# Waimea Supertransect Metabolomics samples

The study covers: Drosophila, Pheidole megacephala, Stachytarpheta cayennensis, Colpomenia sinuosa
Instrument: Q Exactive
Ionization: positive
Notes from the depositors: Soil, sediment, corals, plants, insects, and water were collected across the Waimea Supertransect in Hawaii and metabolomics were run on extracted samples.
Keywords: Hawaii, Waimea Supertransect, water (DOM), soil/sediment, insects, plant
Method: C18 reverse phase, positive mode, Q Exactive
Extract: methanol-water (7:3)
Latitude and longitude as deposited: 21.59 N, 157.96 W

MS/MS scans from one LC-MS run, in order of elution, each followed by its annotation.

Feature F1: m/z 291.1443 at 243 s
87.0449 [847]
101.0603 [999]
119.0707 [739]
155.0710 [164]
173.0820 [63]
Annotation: Ion C13H23O7+, likely [M+H]+ of C13H22O7; structure open. (p = 0.99).
Annotated peaks: 87.0449: C4H7O2+; 101.0603: C5H9O2+ loss of C8H14O5; 119.0707: C5H11O3+ loss of C8H12O4; 155.0710: C8H11O3+ loss of C5H12O4; 173.0820: C8H13O4+ loss of C5H10O3
Candidates for C13H22O7 [M+H]+, with the chance of each: COC(=O)CC(C)OC(=O)CC(C)OC(=O)CC(C)O: 0.34; something else: 0.66

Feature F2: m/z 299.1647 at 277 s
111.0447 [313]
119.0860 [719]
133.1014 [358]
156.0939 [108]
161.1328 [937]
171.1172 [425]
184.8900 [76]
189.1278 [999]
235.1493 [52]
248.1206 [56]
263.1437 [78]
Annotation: The ion is C19H23O3+. (p = 0.99).
Annotated peaks: 111.0447: C6H7O2+ loss of C13H16O; 119.0860: C9H11+ loss of C10H12O3; 133.1014: C10H13+ loss of C9H10O3; 156.0939: C12H12+•; 161.1328: C12H17+ loss of C7H6O3; 171.1172: C13H15+ loss of C6H8O3; 189.1278: C13H17O+ loss of C6H6O2; 235.1493: C18H19+ loss of CH2O2 + H2O; 263.1437: C19H19O+ loss of 2 H2O

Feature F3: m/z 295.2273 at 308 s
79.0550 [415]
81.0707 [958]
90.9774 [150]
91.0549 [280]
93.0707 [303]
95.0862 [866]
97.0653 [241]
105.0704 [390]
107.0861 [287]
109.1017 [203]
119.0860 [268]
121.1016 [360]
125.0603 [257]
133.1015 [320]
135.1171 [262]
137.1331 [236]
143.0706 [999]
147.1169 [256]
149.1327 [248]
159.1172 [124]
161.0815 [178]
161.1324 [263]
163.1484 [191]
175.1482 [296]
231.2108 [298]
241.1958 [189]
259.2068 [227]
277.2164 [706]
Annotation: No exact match. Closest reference: FA 18:2 ([M+H-H2O]+ 263.2369), shifted by +31.9898 (+O2). That gives C18H31O3+. The scaffold is a hypothesis.
Annotated peaks: 79.0550: C6H7+; 81.0707: C6H9+; 91.0549: C7H7+; 93.0707: C7H9+; 95.0862: C7H11+; 97.0653: C6H9O+ loss of C12H22O2; 105.0704: C8H9+ loss of C10H22O3; 107.0861: C8H11+ loss of C10H20O3; 109.1017: C8H13+ loss of C10H18O3; 119.0860: C9H11+ loss of C9H20O3; 121.1016: C9H13+ loss of C9H18O3; 125.0603: C7H9O2+ loss of C11H22O; 133.1015: C10H13+ loss of C8H18O3; 135.1171: C10H15+ loss of C8H16O3; 137.1331: C10H17+ loss of C8H14O3; 143.0706: C7H11O3+ loss of C11H20; 147.1169: C11H15+ loss of C7H16O3; 149.1327: C11H17+ loss of C7H14O3; 161.1324: C12H17+ loss of C6H14O3; 163.1484: C12H19+ loss of C6H12O3; 175.1482: C13H19+ loss of C5H12O3; 277.2164: C18H29O2+ loss of H2O

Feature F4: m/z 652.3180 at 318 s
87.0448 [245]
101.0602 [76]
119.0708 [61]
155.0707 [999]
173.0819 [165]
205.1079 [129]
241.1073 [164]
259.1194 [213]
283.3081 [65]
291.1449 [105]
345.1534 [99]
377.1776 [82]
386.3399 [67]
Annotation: Ion C29H50NO15+, likely [M+NH4]+ of C29H46O15; structure open. Likely class: Carboxylic acids and derivatives. (p = 0.93).
Annotated peaks: 87.0448: C4H7O2+; 101.0602: C5H9O2+; 119.0708: C5H11O3+; 155.0707: C8H11O3+; 173.0819: C8H13O4+; 205.1079: C9H17O5+; 241.1073: C12H17O5+; 259.1194: C12H19O6+; 291.1449: C13H23O7+
Candidates for C29H46O15 [M+NH4]+, with the chance of each: COC(=O)CC(C)OC(=O)CC(C)OC(=O)CC(C)OC(=O)CC(C)OC(=O)CC(C)OC(=O)CC(C)OC(=O)CC(C)O (in silico): 0.15; something else: 0.85

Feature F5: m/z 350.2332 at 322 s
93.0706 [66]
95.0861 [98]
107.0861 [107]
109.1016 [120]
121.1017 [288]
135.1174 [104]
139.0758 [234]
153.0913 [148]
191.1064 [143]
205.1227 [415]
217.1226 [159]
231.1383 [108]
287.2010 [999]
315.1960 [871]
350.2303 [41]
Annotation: The ion is C20H32NO4+. Likely class: Prenol lipids. (p = 1.00).
Annotated peaks: 93.0706: C7H9+; 95.0861: C7H11+; 107.0861: C8H11+; 109.1016: C8H13+; 121.1017: C9H13+; 135.1174: C10H15+; 139.0758: C8H11O2+; 153.0913: C9H13O2+ loss of C11H19NO2; 205.1227: C13H17O2+ loss of C7H15NO2; 217.1226: C14H17O2+ loss of C6H15NO2; 231.1383: C15H19O2+ loss of C5H13NO2; 287.2010: C19H27O2+ loss of CH5NO2; 315.1960: C20H27O3+ loss of H2O + NH3; 350.2303: C20H32NO4+ (precursor)
